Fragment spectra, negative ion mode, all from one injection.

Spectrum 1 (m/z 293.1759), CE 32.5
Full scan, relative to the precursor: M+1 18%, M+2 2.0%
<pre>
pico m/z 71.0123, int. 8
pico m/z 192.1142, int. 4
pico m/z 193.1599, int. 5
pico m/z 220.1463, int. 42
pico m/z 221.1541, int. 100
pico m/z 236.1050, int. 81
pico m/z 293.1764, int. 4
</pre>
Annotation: Likely formula C17H26O4 ([M-H]-, ion C17H25O4-). (p = 0.98). Eluted at 1.1 min.
Ranked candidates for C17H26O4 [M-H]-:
- CC(C)(C)C1=CC(O)(CCC(=O)O)C=C(C(C)(C)C)C1=O: 32%
- CCOC(=O)C1=CC(O)(C(C)(C)C)C(=O)C(C(C)(C)C)=C1: 4%
- (3,5-ditert-butyl-4-hydroxyphenyl) 3-hydroxypropanoate, CC(C)(C)c1cc(OC(=O)CCO)cc(C(C)(C)C)c1O: 4%
- something else: 60%
Peak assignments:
- 220.1463 C14H20O2-•
- 221.1541 C14H21O2-
- 236.1050 C13H16O4-•
- 293.1764 C17H25O4- precursor

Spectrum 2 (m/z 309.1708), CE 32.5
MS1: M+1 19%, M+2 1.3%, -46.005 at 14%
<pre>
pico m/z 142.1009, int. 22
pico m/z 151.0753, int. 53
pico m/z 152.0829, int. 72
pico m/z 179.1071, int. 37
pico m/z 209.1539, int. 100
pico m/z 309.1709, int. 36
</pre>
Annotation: Ion formula C17H25O5-; adduct and structure open. (p = 0.97). Eluted at 1.3 min.
Peak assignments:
- 151.0753 C9H11O2-
- 152.0829 C9H12O2-•
- 179.1071 C11H15O2-
- 209.1539 C13H21O2-
- 309.1709 C17H25O5- precursor

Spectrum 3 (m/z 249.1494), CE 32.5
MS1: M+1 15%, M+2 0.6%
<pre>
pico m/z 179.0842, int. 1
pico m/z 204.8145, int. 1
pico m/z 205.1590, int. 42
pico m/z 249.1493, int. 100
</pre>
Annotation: Ion formula C15H21O3-; adduct and structure open. (p = 0.96). Eluted at 1.3 min.
Peak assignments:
- 205.1590 C14H21O-
- 249.1493 C15H21O3- precursor

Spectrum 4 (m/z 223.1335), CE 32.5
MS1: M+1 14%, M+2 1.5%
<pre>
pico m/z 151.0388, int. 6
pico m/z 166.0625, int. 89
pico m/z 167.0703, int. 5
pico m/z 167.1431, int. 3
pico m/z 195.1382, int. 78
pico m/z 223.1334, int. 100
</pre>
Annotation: Likely formula C13H20O3 ([M-H]-, ion C13H19O3-). (p = 0.99). Eluted at 1.3 min.
Peak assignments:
- 151.0388 C8H7O3-
- 166.0625 C9H10O3-•
- 167.0703 C9H11O3-
- 195.1382 C12H19O2-
- 223.1334 C13H19O3- precursor

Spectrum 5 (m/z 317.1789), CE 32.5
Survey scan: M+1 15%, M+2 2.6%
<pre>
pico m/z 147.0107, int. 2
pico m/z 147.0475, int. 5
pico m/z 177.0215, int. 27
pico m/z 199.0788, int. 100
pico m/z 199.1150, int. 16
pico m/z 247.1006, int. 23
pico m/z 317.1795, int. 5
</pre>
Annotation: Formula C16H30O4S ([M-H]-), rings plus double bonds: 2. No structure assigned. Eluted at 1.4 min.
Peak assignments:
- 147.0475 C6H11O2S-
- 177.0215 C6H9O4S-
- 199.0788 C10H15O2S-
- 199.1150 C11H19OS-
- 247.1006 C11H19O4S-
- 317.1795 C16H29O4S- precursor

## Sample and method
Sample origin: Homo sapiens
Instrument: Thermo Q Exactive Orbitrap
Material: cultured CD34+-derived reticulocytes
Method: lipidomics, negative mode
Extract: MeOH:MeCN:H2O (5:3:2)
Project: Complete absence of GLUT1 does not impair human terminal erythroid differentiation
